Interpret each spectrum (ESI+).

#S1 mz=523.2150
71.0495[12] C4H7O+
81.0701[10] C6H9+
93.0700[9] C7H9+
95.0493[16] C6H7O+
105.0703[9] C8H9+
117.0700[80] C9H9+
121.0650[10] C8H9O+
129.0701[9] C10H9+
131.0857[15] C10H11+
143.0859[31] C11H11+
155.0856[9] C12H11+
159.1170[12] C12H15+
201.1278[23] C14H17O+
283.1295[10]
343.1522[15] C18H24NaO5+
403.1733[30] C20H28NaO7+
463.1941[64] C22H32NaO9+
523.2150[100] C24H36NaO11+ precursor
Annotation?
C24H36NaO11+; most likely C24H36O11 as [M+Na]+. No structure assigned. (p = 0.97). Elutes at 284 s.

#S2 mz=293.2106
67.0547[15] C5H7+
71.0859[16] C5H11+
81.0702[20] C6H9+
93.0700[21] C7H9+
95.0493[37] C6H7O+
95.0856[21] C7H11+
99.0805[16] C6H11O+
105.0337[20] C7H5O+
107.0857[15] C8H11+
119.0856[13] C9H11+
149.0600[47] C9H9O2+
149.0963[16] C10H13O+
151.1119[45] C10H15O+
163.1120[20] C11H15O+
165.1278[12] C11H17O+
177.1278[13] C12H17O+
275.1999[24] C18H27O2+
293.2114[100] C18H29O3+ precursor
Identity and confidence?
Ion formula C18H29O3+; adduct and structure open. (p = 1.00). Elutes at 286 s.

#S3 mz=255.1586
57.0704[9] C4H9+
95.0856[6] C7H11+
107.0857[4]
109.1014[20] C8H13+
111.0804[3]
123.1172[3]
125.0963[5] C8H13O+
135.0806[6] C9H11O+
137.0964[9] C9H13O+
139.0756[15] C8H11O2+
149.1328[12] C11H17+
151.1485[11] C11H19+
167.1433[9] C11H19O+
191.1434[5] C13H19O+
193.1588[4]
195.1382[100] C12H19O2+
196.1417[4]
255.1579[7] C14H23O4+ precursor
Identity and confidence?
Ion formula C14H23O4+; adduct and structure open. (p = 0.99). Elutes at 287 s.

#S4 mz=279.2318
67.0547[48] C5H7+
69.0703[16] C5H9+
71.0860[12] C5H11+
79.0544[12] C6H7+
81.0701[82] C6H9+
83.0857[12] C6H11+
93.0700[23] C7H9+
95.0856[100] C7H11+
107.0856[25] C8H11+
109.0649[12] C7H9O+
109.1014[52] C8H13+
119.0858[12] C9H11+
121.1015[22] C9H13+
123.1168[23] C9H15+
133.1013[13] C10H13+
135.1169[15] C10H15+
147.1168[11] C11H15+
279.2319[38] C18H31O2+ precursor
Identity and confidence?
Ion formula C18H31O2+; adduct and structure open. (p = 1.00). Elutes at 290 s.

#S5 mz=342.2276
67.0546[14] C5H7+
95.0856[9] C7H11+
105.0337[15] C7H5O+
109.1014[21] C8H13+
110.0603[16] C6H8NO+
119.0857[14] C9H11+
137.0964[32] C9H13O+
149.0600[34] C9H9O2+
152.1072[31] C9H14NO+
154.1228[27] C9H16NO+
170.1178[89] C9H16NO2+
172.1335[37] C9H18NO2+
280.2273[25] C17H30NO2+
282.2069[8] C16H28NO3+
298.2376[64] C17H32NO3+
306.2064[19] C18H28NO3+
324.2179[15] C18H30NO4+
342.2282[100] C18H32NO5+ precursor
Which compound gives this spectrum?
Ion formula C18H32NO5+; adduct and structure open. (p = 0.99). Elutes at 291 s.

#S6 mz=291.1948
67.0546[18] C5H7+
79.0545[18] C6H7+
81.0701[24] C6H9+
93.0700[19] C7H9+
95.0857[19] C7H11+
107.0493[52] C7H7O+
107.0856[19] C8H11+
119.0856[19] C9H11+
123.0805[14] C8H11O+
135.0806[15] C9H11O+
145.1015[19] C11H13+
147.0806[15] C10H11O+
149.0963[15] C10H13O+
161.0965[17] C11H13O+
163.1120[39] C11H15O+
165.0913[24] C10H13O2+
273.1848[30] C18H25O2+
291.1955[100] C18H27O3+ precursor
What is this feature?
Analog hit: FA 18:4;O | [M+H-H2O]+ | delta +15.9949 | +O. Ion formula C18H27O3+. Likely change: an extra oxygen (hydroxylated or oxidized form). The scaffold is a hypothesis. Elutes at 291 s.

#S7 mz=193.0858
91.0543[3]
93.0701[4]
95.0493[5] C6H7O+
105.0337[100] C7H5O+
105.0699[6] C8H9+
107.0856[5] C8H11+
119.0857[5] C9H11+
133.0650[3]
133.1013[13]
135.0442[3]
135.1169[4]
147.1171[5]
149.0237[18] C8H5O3+
149.0600[86] C9H9O2+
150.0633[3]
175.1122[4]
175.1482[5]
193.0862[7] C11H13O3+ precursor
Best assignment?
Ion formula C11H13O3+; adduct and structure open. (p = 0.99). Elutes at 292 s.

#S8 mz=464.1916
81.0701[1]
89.0598[19] C4H9O2+
105.0336[14] C7H5O+
121.1014[1]
125.0966[2]
149.0236[48] C8H5O3+
149.0600[100] C9H9O2+
150.0265[2]
150.0633[4]
180.1015[1]
193.0498[1]
193.0862[18] C11H13O3+
194.0898[1]
237.0769[2]
243.0599[2]
249.1100[1]
281.1023[1]
447.3483[1]
Which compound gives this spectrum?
C23H30NO9+; most likely C23H26O9 as [M+NH4]+. No structure assigned. (p = 0.99). Elutes at 293 s.
Structure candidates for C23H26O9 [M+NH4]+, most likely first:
O=C(OCCOCCOC(=O)c1ccccc1C(=O)OCCOCCO)c1ccccc1 (in silico) 0.23
something else 0.77

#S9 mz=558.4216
57.0340[7] C3H5O+
59.0497[100] C3H7O+
60.0530[1]
81.0703[1]
83.0494[1]
89.0600[1]
95.0858[1]
97.0651[1]
99.0805[2]
101.0965[2]
115.0756[4] C6H11O2+
117.0911[36] C6H13O2+
125.0965[1]
175.1330[12] C9H19O3+
233.1758[3]
447.3475[3]
Which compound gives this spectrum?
[M+NH4]+ of C27H56O10: PPG (9), CC(O)COC(C)COC(C)COC(C)COC(C)COC(C)COC(C)COC(C)COC(C)CO. Class: Organooxygen compounds. (p = 0.97). Elutes at 293 s.
Structure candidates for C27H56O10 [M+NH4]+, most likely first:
PPG (9), CC(O)COC(C)COC(C)COC(C)COC(C)COC(C)COC(C)COC(C)COC(C)CO 0.97
something else 0.03

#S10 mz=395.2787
67.0546[15] C5H7+
69.0339[19] C4H5O+
71.0496[18] C4H7O+
81.0702[24] C6H9+
93.0700[18] C7H9+
95.0493[16] C6H7O+
95.0858[13] C7H11+
99.0444[24] C5H7O2+
99.0807[14] C6H11O+
107.0857[25] C8H11+
109.1016[21] C8H13+
123.0808[15] C8H11O+
125.0963[100] C8H13O+
127.1120[19] C8H15O+
133.1013[29] C10H13+
149.0601[33] C9H9O2+
149.0963[13] C10H13O+
151.1118[18] C10H15O+
What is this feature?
Ion formula C23H39O5+; adduct and structure open. (p = 1.00). Elutes at 293 s.

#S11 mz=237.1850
69.0339[14] C4H5O+
71.0495[39] C4H7O+
81.0701[32] C6H9+
95.0857[18] C7H11+
99.0806[21] C6H11O+
105.0700[13] C8H9+
107.0857[23] C8H11+
109.0650[25] C7H9O+
109.1014[23] C8H13+
121.1012[15] C9H13+
123.1171[13] C9H15+
127.1119[63] C8H15O+
133.1014[39] C10H13+
145.1013[23]
149.0236[19]
151.1120[100] C10H15O+
155.1071[23] C9H15O2+
237.1852[26] C15H25O2+ precursor
Best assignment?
Ion formula C15H25O2+; adduct and structure open. (p = 1.00). Elutes at 295 s.

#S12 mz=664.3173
79.0545[31] C6H7+
81.0338[27] C5H5O+
83.0494[37] C5H7O+
91.0543[27] C7H7+
95.0493[100] C6H7O+
105.0700[23] C8H9+
117.0699[22] C9H9+
129.0700[24] C10H9+
131.0858[23] C10H11+
141.0701[21] C11H9+
143.0857[24] C11H11+
147.0806[17] C10H11O+
157.1017[18] C12H13+
169.1014[71] C13H13+
185.1329[39] C14H17+
209.1330[23] C16H17+
227.1439[89] C16H19O+
287.1643[36] C18H23O3+
Best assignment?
C30H50NO15+; most likely C30H46O15 as [M+NH4]+. No structure assigned. (p = 0.91). Elutes at 299 s.

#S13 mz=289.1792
67.0547[25] C5H7+
79.0546[18] C6H7+
81.0701[14] C6H9+
93.0701[19] C7H9+
97.0649[16] C6H9O+
107.0856[32] C8H11+
109.1012[19] C8H13+
119.0857[13] C9H11+
125.0963[14] C8H13O+
135.0808[23] C9H11O+
163.0755[100] C10H11O2+
171.1017[14] C9H15O3+
175.1125[11] C12H15O+
191.1067[12] C12H15O2+
205.1222[17] C13H17O2+
243.1753[16] C17H23O+
271.1697[10] C18H23O2+
289.1796[90] C18H25O3+ precursor
Identity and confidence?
Ion formula C18H25O3+; adduct and structure open. (p = 1.00). Elutes at 302 s.

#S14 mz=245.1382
55.0548[21] C4H7+
57.0341[14] C3H5O+
67.0546[17] C5H7+
69.0339[7] C4H5O+
69.0703[7] C5H9+
79.0545[11] C6H7+
81.0702[13] C6H9+
83.0857[27] C6H11+
93.0699[9] C7H9+
97.1013[85] C7H13+
107.0857[25] C8H11+
125.0963[100] C8H13O+
135.0807[11] C9H11O+
143.1069[7]
153.0913[8] C9H13O2+
171.1020[15] C9H15O3+
189.1123[68] C9H17O4+
245.1374[75] C12H21O5+ precursor
What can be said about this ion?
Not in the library, but it fragments like Diethyl 2-methyl-3-oxosuccinate (CCOC(=O)C(=O)C(C)C(=O)OCC) offset by +42.0470 = +C3H6. Ion C12H21O5+, neutral C12H20O5. Treat the relationship as a lead only. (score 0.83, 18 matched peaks). Elutes at 303 s.

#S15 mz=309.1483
105.0700[24] C8H9+
107.0493[71] C7H7O+
131.0494[21] C9H7O+
133.0650[79] C9H9O+
137.0599[94] C8H9O2+
147.0443[27] C9H7O2+
147.0806[27] C10H11O+
161.0600[53] C10H9O2+
162.0678[91] C10H10O2+•
163.0756[22] C10H11O2+
185.0963[29] C13H13O+
229.0864[27] C14H13O3+
235.0757[64] C16H11O2+
255.1016[26] C16H15O3+
267.1020[28] C17H15O3+
277.1222[27] C19H17O2+
291.1950[20]
309.1479[100] C20H21O3+ precursor
Best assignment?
Ion formula C20H21O3+; adduct and structure open. (p = 0.98). Elutes at 307 s.

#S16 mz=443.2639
55.0548[22] C4H7+
67.0547[26] C5H7+
69.0703[32] C5H9+
81.0701[35] C6H9+
83.0857[35] C6H11+
93.0701[34] C7H9+
95.0859[21] C7H11+
97.0650[26] C6H9O+
97.1013[86] C7H13+
107.0856[51] C8H11+
125.0963[100] C8H13O+
135.1170[74] C10H15+
153.1277[40] C10H17O+
189.1124[56] C9H17O4+
217.1436[46] C11H21O4+
227.1281[24] C12H19O4+
255.1588[22] C14H23O4+
443.2653[44] C23H39O8+ precursor
Best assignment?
Ion formula C23H39O8+; adduct and structure open. (p = 0.93). Elutes at 308 s.

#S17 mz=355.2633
81.0701[18] C6H9+
95.0856[23] C7H11+
107.0856[17] C8H11+
109.1013[23] C8H13+
121.1014[15] C9H13+
135.1171[15] C10H15+
145.1015[27] C11H13+
147.1171[22] C11H15+
149.1328[18] C11H17+
159.1172[14] C12H15+
161.1326[16] C12H17+
199.1484[21] C15H19+
213.1641[19] C16H21+
215.1800[19] C16H23+
259.1692[16] C17H23O2+
309.2577[50] C23H33+
337.2530[32] C24H33O+
355.2644[100] C24H35O2+ precursor
What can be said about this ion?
Ion formula C24H35O2+; adduct and structure open. (p = 1.00). Elutes at 310 s.

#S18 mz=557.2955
55.0548[31] C4H7+
67.0547[21] C5H7+
69.0703[27] C5H9+
79.0545[26] C6H7+
81.0701[17] C6H9+
83.0858[82] C6H11+
97.1014[82] C7H13+
107.0857[29] C8H11+
111.0808[31] C7H11O+
125.0963[100] C8H13O+
139.0753[18] C8H11O2+
143.0706[36] C7H11O3+
153.0912[18] C9H13O2+
175.0969[32] C8H15O4+
189.1125[68] C9H17O4+
213.1124[17] C11H17O4+
227.1284[54] C12H19O4+
245.1386[30] C12H21O5+
Best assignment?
Ion formula C28H45O11+; adduct and structure open. (p = 0.95). Elutes at 312 s.

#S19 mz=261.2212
67.0547[13] C5H7+
69.0703[17] C5H9+
81.0702[19] C6H9+
93.0699[16] C7H9+
95.0856[20] C7H11+
105.0336[34] C7H5O+
107.0856[13] C8H11+
119.0857[12] C9H11+
121.1013[17] C9H13+
131.0857[11] C10H11+
133.1013[12] C10H13+
135.1169[14] C10H15+
145.1015[15] C11H13+
147.1171[14] C11H15+
159.1171[11] C12H15+
163.1120[30] C11H15O+
243.2111[29] C18H27+
261.2212[100] C18H29O+ precursor
Which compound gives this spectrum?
Ion formula C18H29O+; adduct and structure open. (p = 1.00). Elutes at 314 s.

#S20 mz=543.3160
55.0548[33] C4H7+
67.0546[15] C5H7+
69.0703[23] C5H9+
83.0857[100] C6H11+
89.0598[28] C4H9O2+
97.1013[81] C7H13+
107.0856[21] C8H11+
111.0806[37] C7H11O+
125.0962[94] C8H13O+
129.0911[21] C7H13O2+
133.0860[18] C6H13O3+
153.0913[18] C9H13O2+
175.0968[43] C8H15O4+
189.1124[72] C9H17O4+
213.1124[18] C11H17O4+
227.1282[28] C12H19O4+
355.2120[15] C19H31O6+
543.3209[15] C28H47O10+ precursor
Which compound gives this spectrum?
Best ion formula, uncertain: C28H47O10+. This ion alone may not settle the call. (p = 0.87). Elutes at 317 s.

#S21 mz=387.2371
55.0548[34] C4H7+
67.0546[14] C5H7+
69.0339[7] C4H5O+
69.0703[9] C5H9+
79.0545[21] C6H7+
81.0701[15] C6H9+
83.0857[33] C6H11+
93.0700[7] C7H9+
95.0857[11] C7H11+
97.1013[90] C7H13+
107.0856[32] C8H11+
125.0963[100] C8H13O+
143.1069[13] C8H15O2+
153.0912[10] C9H13O2+
171.1020[11] C9H15O3+
189.1124[59] C9H17O4+
227.1281[11] C12H19O4+
387.2408[31] C20H35O7+ precursor
What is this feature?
Ion formula C20H35O7+; adduct and structure open. (p = 1.00). Elutes at 321 s.

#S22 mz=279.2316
57.0704[49] C4H9+
67.0546[59] C5H7+
69.0702[22] C5H9+
71.0859[62] C5H11+
79.0545[23] C6H7+
81.0701[100] C6H9+
93.0700[53] C7H9+
95.0857[79] C7H11+
107.0857[37] C8H11+
109.1013[37] C8H13+
121.1013[42] C9H13+
123.1169[29] C9H15+
135.1170[33] C10H15+
141.1275[35] C9H17O+
149.0964[21] C10H13O+
163.1120[34] C11H15O+
261.2213[29] C18H29O+
279.2310[58] C18H31O2+ precursor
What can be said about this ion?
Ion formula C18H31O2+; adduct and structure open. (p = 1.00). Elutes at 322 s.

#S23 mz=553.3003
55.0548[17] C4H7+
67.0547[12] C5H7+
79.0545[10] C6H7+
81.0701[9] C6H9+
83.0857[34] C6H11+
93.0700[10] C7H9+
97.1013[42] C7H13+
107.0856[17] C8H11+
111.0806[13] C7H11O+
125.0963[49] C8H13O+
139.0755[62] C8H11O2+
153.0912[100] C9H13O2+
175.0968[17] C8H15O4+
189.1124[38] C9H17O4+
213.1123[12] C11H17O4+
227.1281[32] C12H19O4+
365.1963[18] C20H29O6+
379.2120[10] C21H31O6+
Identity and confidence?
Best ion formula, uncertain: C29H45O10+. This ion alone may not settle the call. (p = 0.70). Elutes at 323 s.

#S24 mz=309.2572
81.0701[10] C6H9+
93.0701[9] C7H9+
95.0856[14] C7H11+
105.0699[8] C8H9+
107.0857[11] C8H11+
109.1013[8] C8H13+
121.1013[7] C9H13+
145.1014[52] C11H13+
147.1170[14] C11H15+
149.1328[21] C11H17+
161.1326[8] C12H17+
199.1483[10] C15H19+
201.1642[13] C15H21+
213.1640[9] C16H21+
215.1799[14] C16H23+
227.1799[8] C17H23+
291.1956[13]
309.2577[100] C23H33+ precursor
Which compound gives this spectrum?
Ion formula C23H33+; adduct and structure open. Possibly formed in the source. (p = 0.98). Elutes at 325 s.

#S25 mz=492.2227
59.0497[39] C3H7O+
89.0598[3]
93.0700[3]
95.0854[4]
105.0337[16] C7H5O+
107.0854[3]
109.1011[3]
117.0911[24] C6H13O2+
121.1012[3]
127.1118[4]
135.1171[4] C10H15+
149.0239[7] C8H5O3+
149.0600[100] C9H9O2+
150.0635[4]
163.0754[10] C10H11O2+
163.1120[5] C11H15O+
193.0861[21] C11H13O3+
227.1283[3]
Identity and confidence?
C25H34NO9+; most likely C25H30O9 as [M+NH4]+. No structure assigned. (p = 0.96). Elutes at 326 s.

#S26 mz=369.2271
55.0548[23] C4H7+
67.0546[20] C5H7+
79.0545[14] C6H7+
81.0702[14] C6H9+
83.0858[18] C6H11+
97.1013[73] C7H13+
105.0337[11] C7H5O+
107.0856[24] C8H11+
109.1012[8] C8H13+
125.0963[100] C8H13O+
135.0806[8] C9H11O+
143.1068[11] C8H15O2+
153.0912[33] C9H13O2+
163.0756[12] C10H11O2+
171.1018[15] C9H15O3+
189.1124[80] C9H17O4+
217.0477[8]
369.2267[73] C20H33O6+ precursor
Which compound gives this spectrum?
Ion formula C20H33O6+; adduct and structure open. (p = 0.98). Elutes at 328 s.

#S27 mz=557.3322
55.0548[19] C4H7+
67.0547[11] C5H7+
69.0339[6] C4H5O+
79.0545[9] C6H7+
81.0701[8] C6H9+
83.0857[23] C6H11+
97.1013[80] C7H13+
107.0856[21] C8H11+
125.0963[100] C8H13O+
135.0806[10] C9H11O+
143.1069[10] C8H15O2+
153.0912[23] C9H13O2+
171.1018[14] C9H15O3+
189.1124[75] C9H17O4+
227.1282[31] C12H19O4+
369.2280[17] C20H33O6+
539.3225[6] C29H47O9+
557.3337[7] C29H49O10+ precursor
Identity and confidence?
Ion formula C29H49O10+; adduct and structure open. (p = 0.91). Elutes at 329 s.

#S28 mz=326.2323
55.0548[16] C4H7+
67.0546[16] C5H7+
69.0703[18] C5H9+
71.0857[13] C5H11+
81.0700[22] C6H9+
93.0700[18] C7H9+
95.0856[27] C7H11+
99.0803[13] C6H11O+
107.0855[18] C8H11+
109.1012[22] C8H13+
121.1011[15] C9H13+
145.1012[17] C11H13+
147.1170[34] C11H15+
166.1227[13] C10H16NO+
194.1180[36] C11H16NO2+
290.2116[39] C18H28NO2+
308.2215[41] C18H30NO3+
326.2319[100] C18H32NO4+ precursor
Identity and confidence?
Ion formula C18H32NO4+; adduct and structure open. (p = 0.98). Elutes at 330 s.
Structure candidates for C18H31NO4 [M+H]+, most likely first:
10-Nitrolinoleic acid, CCCCCC=CCC(=CCCCCCCCC(=O)O)[N+](=O)[O-] 0.16
9-nitrooctadeca-10,12-dienoic acid, CCCCCC=CC=CC(CCCCCCCC(=O)O)[N+](=O)[O-] 0.04
something else 0.80

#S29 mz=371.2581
67.0546[13] C5H7+
81.0701[21] C6H9+
83.0858[11] C6H11+
89.0599[12]
93.0700[10] C7H9+
95.0856[20] C7H11+
107.0856[14] C8H11+
109.1014[18] C8H13+
125.0963[16] C8H13O+
145.1014[34] C11H13+
147.1170[78] C11H15+
159.1168[12] C12H15+
161.1323[10] C12H17+
165.1277[12] C11H17O+
199.1482[12] C15H19+
307.2419[13] C23H31+
325.2530[100] C23H33O+
353.2479[21] C24H33O2+
Identity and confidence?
Ion formula C24H35O3+; adduct and structure open. (p = 1.00). Elutes at 331 s.

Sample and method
Organism or sample type: Homo sapiens
Acquired on: Q Exactive
Preparation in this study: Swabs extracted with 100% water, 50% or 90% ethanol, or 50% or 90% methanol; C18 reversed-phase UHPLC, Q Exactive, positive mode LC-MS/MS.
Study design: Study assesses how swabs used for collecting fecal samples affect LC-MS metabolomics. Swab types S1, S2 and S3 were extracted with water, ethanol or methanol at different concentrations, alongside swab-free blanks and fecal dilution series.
Material: feces
Swab type: S2
Method: C18 RP-UHPLC Q Exactive positive
Extract: 90% methanol
Study: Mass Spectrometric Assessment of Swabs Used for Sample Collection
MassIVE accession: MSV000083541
